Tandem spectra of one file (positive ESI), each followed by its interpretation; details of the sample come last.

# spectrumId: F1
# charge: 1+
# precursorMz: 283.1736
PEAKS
89.0593; 100 (C4H9O2+ from *CCOCCO) / 133.0856; 74 (C6H13O3+ from *CCOCCOCCO) / 177.1118; 13 (C8H17O4+ from *CCOCCOCCOCCO) / 107.0699; 9 / 283.1753; 7 (C12H27O7+ (precursor)) /
239.1483; 4 (C10H23O6+ (C2H4O lost)) / 151.0961; 3 (C6H15O4+ from *OCCOCCOCCO) / 195.1224; 3 (C8H19O5+ from *OCCOCCOCCOCCO)
$$$$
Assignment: [M+H]+, C12H26O7, OCCOCCOCCOCCOCCOCCO, Hexaethylene glycol [level 2]. Compound class: Organic oxygen compounds / Organooxygen compounds. Observed at 3.2 min.

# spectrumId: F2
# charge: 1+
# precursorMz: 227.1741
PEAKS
227.1747; 100 (C12H23N2O2+ (precursor)) / 100.1116; 54 (C6H14N+) / 209.1642; 36 (C12H21N2O+ (H2O lost)) / 83.0851; 1 / 117.1381; 1
$$$$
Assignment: Ion formula C12H23N2O2+; adduct and structure open. Estimated probability 1.00. Observed at 3.2 min.

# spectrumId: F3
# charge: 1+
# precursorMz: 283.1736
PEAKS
89.0592; 100 (C4H9O2+ from *CCOCCO) / 133.0855; 75 (C6H13O3+ from *CCOCCOCCO) / 177.1117; 12 (C8H17O4+ from *CCOCCOCCOCCO) / 107.0699; 10 / 283.1750; 8 (C12H27O7+ (precursor)) /
151.0961; 4 (C6H15O4+ from *OCCOCCOCCO) / 239.1480; 4 (C10H23O6+ (C2H4O lost)) / 195.1220; 3 (C8H19O5+ from *OCCOCCOCCOCCO) / 237.9854; 2
$$$$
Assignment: Level 2: Hexaethylene glycol | C12H26O7 | [M+H]+ | OCCOCCOCCOCCOCCOCCO. Compound class: Organooxygen compounds. Observed at 3.2 min.

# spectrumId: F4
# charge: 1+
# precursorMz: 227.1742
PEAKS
227.1748; 100 (C12H23N2O2+ (precursor)) / 100.1116; 46 (C6H14N+) / 209.1643; 33 (C12H21N2O+ (H2O lost)) / 114.0909; 1 / 117.1383; 1
$$$$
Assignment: Ion formula C12H23N2O2+; adduct and structure open. Estimated probability 1.00. Observed at 3.2 min.

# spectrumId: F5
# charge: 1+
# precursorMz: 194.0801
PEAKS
176.0702; 100 (C10H10NO2+ (H2O lost)) / 149.0230; 52 (C8H5O3+ (C2H7N lost)) / 194.0835; 10 / 148.0390; 5 (C8H6NO2+ (C2H6O lost))
$$$$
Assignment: C10H12NO3+; most likely C10H11NO3 as [M+H]+. No structure assigned. Estimated probability 0.92. Observed at 3.3 min.
Ranked candidates for C10H11NO3 [M+H]+: 2-(dimethylcarbamoyl)benzoic acid, CN(C)C(=O)c1ccccc1C(=O)O: 0.10 | 2-(ethylcarbamoyl)benzoic acid, CCNC(=O)c1ccccc1C(=O)O (in silico): 0.07 | something else: 0.83

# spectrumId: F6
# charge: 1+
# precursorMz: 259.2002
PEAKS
259.2015; 100 (C13H27N2O3+ (precursor)) / 242.1745; 79 (C13H24NO3+ (NH3 lost)) / 114.0910; 55 (C6H12NO+) / 146.1173; 23 (C7H16NO2+) / 242.1410; 9 /
128.0702; 6 (C6H10NO2+) / 227.1750; 5 (C12H23N2O2+ (CH4O lost)) / 129.0908; 5 (C7H13O2+) / 213.0895; 4 / 224.1279; 3 /
123.0789; 3 / 241.0962; 3 / 185.0952; 2 / 241.1898; 2
$$$$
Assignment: C13H27N2O3+; most likely C13H26N2O3 as [M+H]+. No structure assigned. Likely class: Fatty Acyls. Estimated probability 0.94. Observed at 3.3 min.
Ranked candidates for C13H26N2O3 [M+H]+: methyl 6-(6-aminohexanoylamino)hexanoate, COC(=O)CCCCCNC(=O)CCCCCN (in silico): 0.14 | something else: 0.86

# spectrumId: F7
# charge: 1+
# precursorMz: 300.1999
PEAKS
133.0855; 100 (C6H13O3+ from *CCOCCOCCO) / 89.0592; 92 (C4H9O2+ from *CCOCCO) / 283.1743; 57 (C12H27O7+ (NH3 lost)) / 177.1115; 31 / 239.1477; 9 (C10H23O6+ from *OCCOCCOCCOCCOCCO) /
107.0698; 9 (C4H11O3+ from *OCCOCCO) / 195.1226; 7 (C8H19O5+ from *OCCOCCOCCOCCO) / 300.1963; 4 / 130.0861; 4 / 151.0959; 4
$$$$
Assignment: Hexaethylene glycol, OCCOCCOCCOCCOCCOCCO; C12H26O7, [M+NH4]+. No standard was run. Likely class: Organooxygen compounds. Estimated probability 0.94. Observed at 3.3 min.
Ranked candidates for C12H26O7 [M+NH4]+: Hexaethylene glycol, OCCOCCOCCOCCOCCOCCO: 0.94 | something else: 0.06

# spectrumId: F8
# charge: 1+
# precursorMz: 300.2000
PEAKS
133.0854; 100 (C6H13O3+ from *CCOCCOCCO) / 89.0591; 87 (C4H9O2+ from *CCOCCO) / 283.1738; 49 (C12H27O7+ (NH3 lost)) / 177.1117; 29 / 107.0696; 11 (C4H11O3+ from *OCCOCCO) /
239.1483; 7 (C10H23O6+ from *OCCOCCOCCOCCOCCO) / 195.1225; 7 (C8H19O5+ from *OCCOCCOCCOCCO) / 151.0957; 4 (C6H15O4+ from *OCCOCCOCCO) / 144.9084; 3 / 130.0856; 3 /
192.7918; 3 / 282.0980; 3 / 282.1761; 2 / 286.7587; 2
$$$$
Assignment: Hexaethylene glycol, OCCOCCOCCOCCOCCOCCO; C12H26O7, [M+NH4]+. No standard was run. Likely class: Organooxygen compounds. Estimated probability 0.94. Observed at 3.4 min.
Ranked candidates for C12H26O7 [M+NH4]+: Hexaethylene glycol, OCCOCCOCCOCCOCCOCCO: 0.94 | something else: 0.06

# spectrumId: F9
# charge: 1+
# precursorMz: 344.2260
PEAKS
133.0854; 100 (C6H13O3+ from *CCOCCOCCO) / 89.0592; 80 (C4H9O2+ from *CCOCCO) / 177.1116; 26 (C8H17O4+ from *CCOCCOCCOCCO) / 327.2003; 24 (C14H31O8+ (NH3 lost)) / 107.0696; 8 (C4H11O3+ from *OCCOCCO) /
283.1739; 6 (C12H27O7+ from *OCCOCCOCCOCCOCCOCCO) / 239.1480; 5 (C10H23O6+ from *OCCOCCOCCOCCOCCO) / 87.0436; 3 / 151.0957; 3 / 195.1227; 2 /
131.0700; 2
$$$$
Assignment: heptaethylene glycol, OCCOCCOCCOCCOCCOCCOCCO; C14H30O8, [M+NH4]+. No standard was run. Likely class: Organooxygen compounds. Estimated probability 0.96. Observed at 3.4 min.
Ranked candidates for C14H30O8 [M+NH4]+: heptaethylene glycol, OCCOCCOCCOCCOCCOCCOCCO: 0.96 | something else: 0.04

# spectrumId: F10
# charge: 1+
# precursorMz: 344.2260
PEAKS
133.0855; 100 (C6H13O3+ from *CCOCCOCCO) / 89.0593; 79 (C4H9O2+ from *CCOCCO) / 327.2004; 24 (C14H31O8+ (NH3 lost)) / 177.1116; 24 (C8H17O4+ from *CCOCCOCCOCCO) / 107.0698; 7 (C4H11O3+ from *OCCOCCO) /
283.1744; 6 (C12H27O7+ from *OCCOCCOCCOCCOCCOCCO) / 239.1484; 5 (C10H23O6+ from *OCCOCCOCCOCCOCCO) / 344.2218; 4 / 151.0961; 4 / 221.1373; 3 /
195.1220; 3 / 87.0436; 2
$$$$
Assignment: heptaethylene glycol, OCCOCCOCCOCCOCCOCCOCCO; C14H30O8, [M+NH4]+. No standard was run. Likely class: Organooxygen compounds. Estimated probability 0.96. Observed at 3.4 min.
Ranked candidates for C14H30O8 [M+NH4]+: heptaethylene glycol, OCCOCCOCCOCCOCCOCCOCCO: 0.96 | something else: 0.04

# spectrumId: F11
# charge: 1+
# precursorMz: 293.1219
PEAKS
89.0593; 100 (C4H9O2+) / 143.0335; 15 (C6H7O4+) / 107.0699; 13 (C4H11O3+) / 275.1385; 8 / 231.0859; 4 (C10H15O6+ (C2H6O2 lost)) /
275.1079; 4 / 187.0597; 3 / 261.1222; 3 / 99.0073; 2 / 117.0176; 2 /
130.0858; 2 / 265.1550; 2
$$$$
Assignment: C12H21O8+; most likely C12H20O8 as [M+H]+. No structure assigned. Estimated probability 0.97. Observed at 3.4 min.
Ranked candidates for C12H20O8 [M+H]+: bis[2-(2-hydroxyethoxy)ethyl] (Z)-but-2-enedioate, O=C(C=CC(=O)OCCOCCO)OCCOCCO: 0.49 | bis(4,4-dihydroxybutyl) (Z)-but-2-enedioate, O=C(C=CC(=O)OCCCC(O)O)OCCCC(O)O: 0.04 | something else: 0.47

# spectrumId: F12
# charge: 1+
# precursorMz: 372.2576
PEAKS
133.0858; 100 (C6H13O3+) / 89.0594; 67 (C4H9O2+) / 103.0387; 50 (C4H7O3+) / 327.2010; 31 (C14H31O8+ (C2H7N lost)) / 177.1119; 26 (C8H17O4+) /
147.0651; 15 (C6H11O4+) / 107.0702; 9 (C4H11O3+) / 337.1298; 8 / 283.1746; 7 (C12H27O7+ (C4H11NO lost)) / 239.1490; 7 (C10H23O6+) /
319.1194; 7 / 279.1431; 7 / 337.0930; 6 / 309.0981; 6
$$$$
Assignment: C16H38NO8+; most likely C16H34O8 as [M+NH4]+. No structure assigned. Estimated probability 0.92. Observed at 3.4 min.
Ranked candidates for C16H34O8 [M+NH4]+: CCOCCOCCOCCOCCOCCOCCOCCO: 0.20 | something else: 0.80

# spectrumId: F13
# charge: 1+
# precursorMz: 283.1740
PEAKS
89.0593; 100 (C4H9O2+ from *CCOCCO) / 133.0856; 73 (C6H13O3+ from *CCOCCOCCO) / 177.1117; 14 (C8H17O4+ from *CCOCCOCCOCCO) / 283.1722; 11 (C12H27O7+ (precursor)) / 107.0699; 10 /
239.1482; 3 (C10H23O6+ (C2H4O lost)) / 151.0962; 3 (C6H15O4+ from *OCCOCCOCCO) / 195.1227; 3 (C8H19O5+ from *OCCOCCOCCOCCO) / 130.0859; 2 / 265.1179; 2 /
87.0437; 2 (C4H7O2+)
$$$$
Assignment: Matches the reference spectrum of Hexaethylene glycol. Formula C12H26O7, ion [M+H]+, structure OCCOCCOCCOCCOCCOCCO. Regioisomers cannot be ruled out by MS2. Possibly an in-source product of F8. Observed at 3.4 min.

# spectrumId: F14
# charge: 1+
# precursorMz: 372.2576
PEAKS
133.0857; 100 (C6H13O3+) / 89.0594; 74 (C4H9O2+) / 103.0386; 52 (C4H7O3+) / 327.2008; 37 (C14H31O8+ (C2H7N lost)) / 177.1120; 28 (C8H17O4+) /
147.0650; 14 (C6H11O4+) / 107.0699; 9 (C4H11O3+) / 337.1272; 8 / 283.1741; 7 (C12H27O7+ (C4H11NO lost)) / 319.1169; 6 /
239.1490; 6 (C10H23O6+) / 87.0437; 6 (C4H7O2+) / 337.0905; 6 / 279.1441; 6
$$$$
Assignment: C16H38NO8+; most likely C16H34O8 as [M+NH4]+. No structure assigned. Estimated probability 0.93. Observed at 3.4 min.
Ranked candidates for C16H34O8 [M+NH4]+: CCOCCOCCOCCOCCOCCOCCOCCO: 0.20 | something else: 0.80

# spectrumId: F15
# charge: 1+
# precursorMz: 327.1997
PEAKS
89.0593; 100 (C4H9O2+) / 133.0855; 90 (C6H13O3+) / 177.1117; 18 (C8H17O4+) / 107.0698; 9 (C4H11O3+) / 327.2006; 6 (C14H31O8+ (precursor)) /
87.0436; 3 / 283.1743; 3 / 151.0963; 3 / 239.1485; 3 / 130.0861; 2
$$$$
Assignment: Ion formula C14H31O8+; adduct and structure open. Estimated probability 1.00. Observed at 3.5 min.

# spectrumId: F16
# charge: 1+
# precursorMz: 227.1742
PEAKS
227.1748; 100 (C12H23N2O2+ (precursor)) / 209.1644; 23 (C12H21N2O+ (H2O lost)) / 100.1117; 18 (C6H14N+) / 114.0910; 3 (C6H12NO+) / 96.0803; 2 (C6H10N+) /
113.0229; 2 / 167.0701; 1 / 181.0857; 1 / 199.1103; 1 / 210.1126; 1 /
199.0738; 1 / 209.0799; 1 / 209.0967; 1 / 159.0278; 1
$$$$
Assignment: Ion formula C12H23N2O2+; adduct and structure open. Estimated probability 0.99. Observed at 3.5 min.

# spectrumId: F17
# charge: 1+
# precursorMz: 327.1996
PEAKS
89.0593; 100 (C4H9O2+) / 133.0857; 85 (C6H13O3+) / 177.1118; 16 (C8H17O4+) / 107.0700; 10 (C4H11O3+) / 327.2009; 6 (C14H31O8+ (precursor)) /
283.1743; 3 / 87.0438; 3 / 151.0963; 3 / 130.0860; 2 / 239.1485; 2
$$$$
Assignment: Ion formula C14H31O8+; adduct and structure open. Estimated probability 1.00. Observed at 3.5 min.

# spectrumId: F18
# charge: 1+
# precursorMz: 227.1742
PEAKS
227.1748; 100 (C12H23N2O2+ (precursor)) / 209.1643; 22 (C12H21N2O+ (H2O lost)) / 100.1116; 19 (C6H14N+) / 114.0909; 3 (C6H12NO+) / 96.0804; 2 (C6H10N+) /
113.0230; 1 / 167.0699; 1 / 199.1107; 1 / 181.0856; 1 / 209.0800; 1 /
199.0732; 1 / 209.0964; 1 / 181.1006; 1
$$$$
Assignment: Ion formula C12H23N2O2+; adduct and structure open. Estimated probability 0.99. Observed at 3.5 min.

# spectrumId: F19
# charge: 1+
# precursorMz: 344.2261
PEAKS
133.0856; 100 (C6H13O3+ from *CCOCCOCCO) / 89.0593; 80 (C4H9O2+ from *CCOCCO) / 177.1118; 27 (C8H17O4+ from *CCOCCOCCOCCO) / 327.2005; 26 (C14H31O8+ (NH3 lost)) / 107.0699; 7 (C4H11O3+ from *OCCOCCO) /
283.1746; 6 (C12H27O7+ from *OCCOCCOCCOCCOCCOCCO) / 239.1483; 6 (C10H23O6+ from *OCCOCCOCCOCCOCCO) / 151.0963; 3 / 221.1371; 3 / 195.1217; 3 /
87.0437; 2
$$$$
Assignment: heptaethylene glycol, OCCOCCOCCOCCOCCOCCOCCO; C14H30O8, [M+NH4]+. No standard was run. Likely class: Organooxygen compounds. Estimated probability 0.96. Observed at 3.6 min.
Ranked candidates for C14H30O8 [M+NH4]+: heptaethylene glycol, OCCOCCOCCOCCOCCOCCOCCO: 0.96 | something else: 0.04

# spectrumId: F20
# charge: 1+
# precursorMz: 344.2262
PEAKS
133.0855; 100 (C6H13O3+ from *CCOCCOCCO) / 89.0593; 77 (C4H9O2+ from *CCOCCO) / 327.2002; 26 (C14H31O8+ (NH3 lost)) / 177.1117; 23 (C8H17O4+ from *CCOCCOCCOCCO) / 107.0699; 8 (C4H11O3+ from *OCCOCCO) /
283.1741; 6 (C12H27O7+ from *OCCOCCOCCOCCOCCOCCO) / 239.1485; 6 (C10H23O6+ from *OCCOCCOCCOCCOCCO) / 151.0962; 4 / 87.0437; 3 / 221.1374; 2 /
344.2219; 2 / 195.1225; 2
$$$$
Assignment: heptaethylene glycol, OCCOCCOCCOCCOCCOCCOCCO; C14H30O8, [M+NH4]+. No standard was run. Likely class: Organooxygen compounds. Estimated probability 0.96. Observed at 3.6 min.
Ranked candidates for C14H30O8 [M+NH4]+: heptaethylene glycol, OCCOCCOCCOCCOCCOCCOCCO: 0.96 | something else: 0.04

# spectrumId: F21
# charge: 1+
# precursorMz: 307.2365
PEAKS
307.2368; 100 (C18H31N2O2+ (precursor)) / 126.1273; 34 (C8H16N+) / 290.2107; 22 (C18H28NO2+ (NH3 lost)) / 289.1168; 6 / 275.1382; 4 /
109.1007; 4 (C8H13+) / 289.1534; 3 / 261.1218; 3 / 182.1172; 1 (C10H16NO2+) / 290.0988; 1 /
289.0804; 1 / 279.1337; 1 / 263.1384; 1 / 262.1055; 1
$$$$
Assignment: Ion formula C18H31N2O2+; adduct and structure open. Estimated probability 0.98. Observed at 3.6 min.

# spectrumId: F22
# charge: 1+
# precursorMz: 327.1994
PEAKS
89.0592; 100 (C4H9O2+) / 133.0855; 85 (C6H13O3+) / 177.1117; 17 (C8H17O4+) / 107.0698; 9 (C4H11O3+) / 327.2013; 5 (C14H31O8+ (precursor)) /
283.1746; 3 / 87.0435; 3 / 151.0958; 3 / 239.1483; 3 / 130.0856; 2
$$$$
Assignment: Ion formula C14H31O8+; adduct and structure open. Likely class: Organooxygen compounds. Estimated probability 1.00. Observed at 3.7 min.

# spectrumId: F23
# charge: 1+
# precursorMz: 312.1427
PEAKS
266.1385; 100 (C14H20NO4+ (CH2O2 lost)) / 312.1434; 79 (C15H22NO6+ (precursor)) / 248.1278; 22 (C14H18NO3+ (CH2O2 + H2O lost)) / 193.1221; 16 (C12H17O2+) / 294.1335; 13 (C15H20NO5+ (H2O lost)) /
220.1330; 12 (C13H18NO2+ (C2H4O4 lost)) / 161.0961; 8 (C11H13O+) / 203.1065; 8 (C13H15O2+) / 294.0977; 6 / 74.0234; 5 (C2H4NO2+) /
198.0758; 5 (C9H12NO4+) / 202.1225; 5 (C13H16NO+) / 191.1064; 4 (C12H15O2+) / 175.1116; 4 (C12H15O+)
$$$$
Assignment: Neutral formula C15H21NO6 ([M+H]+); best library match 3-Pyrrolidineacetic acid, 2-carboxy-4-[(1Z,3E,5R)-5-carboxy-1-methyl-1,3-hexadien-1-yl]-, (2S,3S,4S)-, SMILES CC(=CC=CC(C)C(=O)O)C1CNC(C(=O)O)C1CC(=O)O. Observed at 3.7 min.

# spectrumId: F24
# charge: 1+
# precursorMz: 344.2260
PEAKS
133.0855; 100 (C6H13O3+ from *CCOCCOCCO) / 89.0592; 79 (C4H9O2+ from *CCOCCO) / 177.1116; 28 (C8H17O4+ from *CCOCCOCCOCCO) / 327.2003; 24 (C14H31O8+ (NH3 lost)) / 107.0697; 8 (C4H11O3+ from *OCCOCCO) /
283.1747; 7 (C12H27O7+ from *OCCOCCOCCOCCOCCOCCO) / 239.1481; 5 (C10H23O6+ from *OCCOCCOCCOCCOCCO) / 151.0961; 3 / 195.1225; 2
$$$$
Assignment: heptaethylene glycol, OCCOCCOCCOCCOCCOCCOCCO; C14H30O8, [M+NH4]+. No standard was run. Likely class: Organooxygen compounds. Estimated probability 0.96. Observed at 3.8 min.
Ranked candidates for C14H30O8 [M+NH4]+: heptaethylene glycol, OCCOCCOCCOCCOCCOCCOCCO: 0.96 | something else: 0.04

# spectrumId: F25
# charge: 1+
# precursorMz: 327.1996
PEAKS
89.0593; 100 (C4H9O2+) / 133.0856; 87 (C6H13O3+) / 177.1118; 15 (C8H17O4+) / 107.0699; 10 (C4H11O3+) / 327.2012; 5 (C14H31O8+ (precursor)) /
87.0437; 3 / 283.1750; 3 / 151.0960; 2 / 130.0859; 2 / 239.1483; 2
$$$$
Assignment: Ion formula C14H31O8+; adduct and structure open. Estimated probability 1.00. Observed at 3.9 min.

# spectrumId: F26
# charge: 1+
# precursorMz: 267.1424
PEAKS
117.0542; 100 (C5H9O3+) / 89.0592; 15 (C4H9O2+) / 133.0855; 13 (C6H13O3+) / 59.0488; 5 (C3H7O+) / 161.0804; 3 /
131.0698; 3 / 121.0855; 2 / 103.0385; 2
$$$$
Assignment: C11H23O7+; most likely C11H22O7 as [M+H]+. No structure assigned. Likely class: Carboxylic acids and derivatives. Estimated probability 0.99. Observed at 3.9 min.
Ranked candidates for C11H22O7 [M+H]+: COC(=O)COCCOCCOCCOCCO: 0.37 | something else: 0.63

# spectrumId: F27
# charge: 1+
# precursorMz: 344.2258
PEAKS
133.0855; 100 (C6H13O3+ from *CCOCCOCCO) / 89.0592; 79 (C4H9O2+ from *CCOCCO) / 177.1116; 24 (C8H17O4+ from *CCOCCOCCOCCO) / 327.2003; 23 (C14H31O8+ (NH3 lost)) / 107.0698; 7 (C4H11O3+ from *OCCOCCO) /
283.1742; 6 (C12H27O7+ from *OCCOCCOCCOCCOCCOCCO) / 239.1481; 6 (C10H23O6+ from *OCCOCCOCCOCCOCCO) / 151.0965; 3 / 87.0438; 2 / 221.1374; 2
$$$$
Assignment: heptaethylene glycol, OCCOCCOCCOCCOCCOCCOCCO; C14H30O8, [M+NH4]+. No standard was run. Likely class: Organooxygen compounds. Estimated probability 0.96. Observed at 4.0 min.
Ranked candidates for C14H30O8 [M+NH4]+: heptaethylene glycol, OCCOCCOCCOCCOCCOCCOCCO: 0.96 | something else: 0.04

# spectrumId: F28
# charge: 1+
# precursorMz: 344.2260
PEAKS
133.0854; 100 (C6H13O3+ from *CCOCCOCCO) / 89.0592; 79 (C4H9O2+ from *CCOCCO) / 177.1115; 27 (C8H17O4+ from *CCOCCOCCOCCO) / 327.2000; 26 (C14H31O8+ (NH3 lost)) / 107.0697; 7 (C4H11O3+ from *OCCOCCO) /
283.1737; 6 (C12H27O7+ from *OCCOCCOCCOCCOCCOCCO) / 239.1479; 5 (C10H23O6+ from *OCCOCCOCCOCCOCCO) / 151.0963; 3 / 221.1377; 3 / 195.1215; 2
$$$$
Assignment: heptaethylene glycol, OCCOCCOCCOCCOCCOCCOCCO; C14H30O8, [M+NH4]+. No standard was run. Likely class: Organooxygen compounds. Estimated probability 0.96. Observed at 4.0 min.
Ranked candidates for C14H30O8 [M+NH4]+: heptaethylene glycol, OCCOCCOCCOCCOCCOCCOCCO: 0.96 | something else: 0.04

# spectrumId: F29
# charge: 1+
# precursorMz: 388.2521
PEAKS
133.0855; 100 (C6H13O3+ from *CCOCCOCCO) / 89.0592; 83 (C4H9O2+ from *CCOCCO) / 177.1116; 29 (C8H17O4+ from *CCOCCOCCOCCO) / 371.2263; 12 (C16H35O9+ (NH3 lost)) / 107.0698; 8 (C4H11O3+ from *OCCOCCO) /
327.2003; 4 / 87.0436; 4 / 283.1740; 3 / 239.1481; 3 / 221.1375; 3 /
151.0959; 2 / 130.0855; 2
$$$$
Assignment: Octaethylene glycol, OCCOCCOCCOCCOCCOCCOCCOCCO; C16H34O9, [M+NH4]+. No standard was run. Estimated probability 0.90. Observed at 4.1 min.
Ranked candidates for C16H34O9 [M+NH4]+: Octaethylene glycol, OCCOCCOCCOCCOCCOCCOCCOCCO: 0.90 | something else: 0.10

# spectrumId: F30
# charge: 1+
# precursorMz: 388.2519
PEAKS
133.0856; 100 (C6H13O3+ from *CCOCCOCCO) / 89.0593; 82 (C4H9O2+ from *CCOCCO) / 177.1117; 27 (C8H17O4+ from *CCOCCOCCOCCO) / 371.2264; 11 (C16H35O9+ (NH3 lost)) / 107.0699; 8 (C4H11O3+ from *OCCOCCO) /
327.2002; 4 / 283.1747; 3 / 151.0961; 3 / 87.0437; 3 / 221.1380; 2 /
239.1482; 2 / 130.0862; 2 / 131.0700; 2
$$$$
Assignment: Octaethylene glycol, OCCOCCOCCOCCOCCOCCOCCOCCO; C16H34O9, [M+NH4]+. No standard was run. Likely class: Organooxygen compounds. Estimated probability 0.90. Observed at 4.2 min.
Ranked candidates for C16H34O9 [M+NH4]+: Octaethylene glycol, OCCOCCOCCOCCOCCOCCOCCOCCO: 0.90 | something else: 0.10

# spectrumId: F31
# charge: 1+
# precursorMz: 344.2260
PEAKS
133.0855; 100 (C6H13O3+ from *CCOCCOCCO) / 89.0593; 80 (C4H9O2+ from *CCOCCO) / 344.2214; 28 / 177.1117; 25 (C8H17O4+ from *CCOCCOCCOCCO) / 327.2003; 24 (C14H31O8+ (NH3 lost)) /
284.9932; 20 / 158.0721; 14 (C11H10O+•) / 204.0776; 8 / 107.0698; 8 (C4H11O3+ from *OCCOCCO) / 159.0799; 7 (C11H11O+) /
117.0544; 6 (C5H9O3+) / 283.1742; 6 (C12H27O7+ from *OCCOCCOCCOCCOCCOCCO) / 239.1487; 5 (C10H23O6+ from *OCCOCCOCCOCCOCCO) / 309.0961; 5
$$$$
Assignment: heptaethylene glycol, OCCOCCOCCOCCOCCOCCOCCO; C14H30O8, [M+NH4]+. No standard was run. Likely class: Organooxygen compounds. Estimated probability 0.91. Observed at 4.2 min.
Ranked candidates for C14H30O8 [M+NH4]+: heptaethylene glycol, OCCOCCOCCOCCOCCOCCOCCO: 0.91 | something else: 0.09

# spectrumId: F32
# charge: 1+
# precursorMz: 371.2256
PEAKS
89.0593; 100 (C4H9O2+ from *CCOCCO) / 133.0856; 82 (C6H13O3+ from *CCOCCOCCO) / 177.1118; 15 (C8H17O4+ from *CCOCCOCCOCCO) / 107.0699; 10 (C4H11O3+ from *OCCOCCO) / 87.0437; 4 (C4H7O2+) /
131.0700; 2
$$$$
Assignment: Octaethylene glycol, OCCOCCOCCOCCOCCOCCOCCOCCO; C16H34O9, [M+H]+. No standard was run. Likely class: Organooxygen compounds. Estimated probability 0.92. Observed at 4.2 min.
Ranked candidates for C16H34O9 [M+H]+: Octaethylene glycol, OCCOCCOCCOCCOCCOCCOCCOCCO: 0.92 | something else: 0.08

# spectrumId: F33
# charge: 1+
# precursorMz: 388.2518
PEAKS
133.0854; 100 (C6H13O3+ from *CCOCCOCCO) / 89.0592; 86 (C4H9O2+ from *CCOCCO) / 177.1115; 27 (C8H17O4+ from *CCOCCOCCOCCO) / 371.2259; 11 (C16H35O9+ (NH3 lost)) / 107.0698; 8 (C4H11O3+ from *OCCOCCO) /
327.2010; 4 (C14H31O8+ from *OCCOCCOCCOCCOCCOCCOCCO) / 283.1738; 4 / 87.0436; 4 / 239.1480; 3 / 221.1375; 2 /
131.0696; 2
$$$$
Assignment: Octaethylene glycol, OCCOCCOCCOCCOCCOCCOCCOCCO; C16H34O9, [M+NH4]+. No standard was run. Likely class: Organooxygen compounds. Estimated probability 0.90. Observed at 4.3 min.
Ranked candidates for C16H34O9 [M+NH4]+: Octaethylene glycol, OCCOCCOCCOCCOCCOCCOCCOCCO: 0.90 | something else: 0.10

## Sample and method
Source given for the study: environmental samples
Mass spectrometer: LTQ Orbitrap Elite
Preparation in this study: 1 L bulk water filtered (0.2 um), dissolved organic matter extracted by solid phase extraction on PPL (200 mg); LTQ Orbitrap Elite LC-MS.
Material: bulk seawater dissolved organic matter
Extract: solid phase extraction, PPL 200 mg
Project: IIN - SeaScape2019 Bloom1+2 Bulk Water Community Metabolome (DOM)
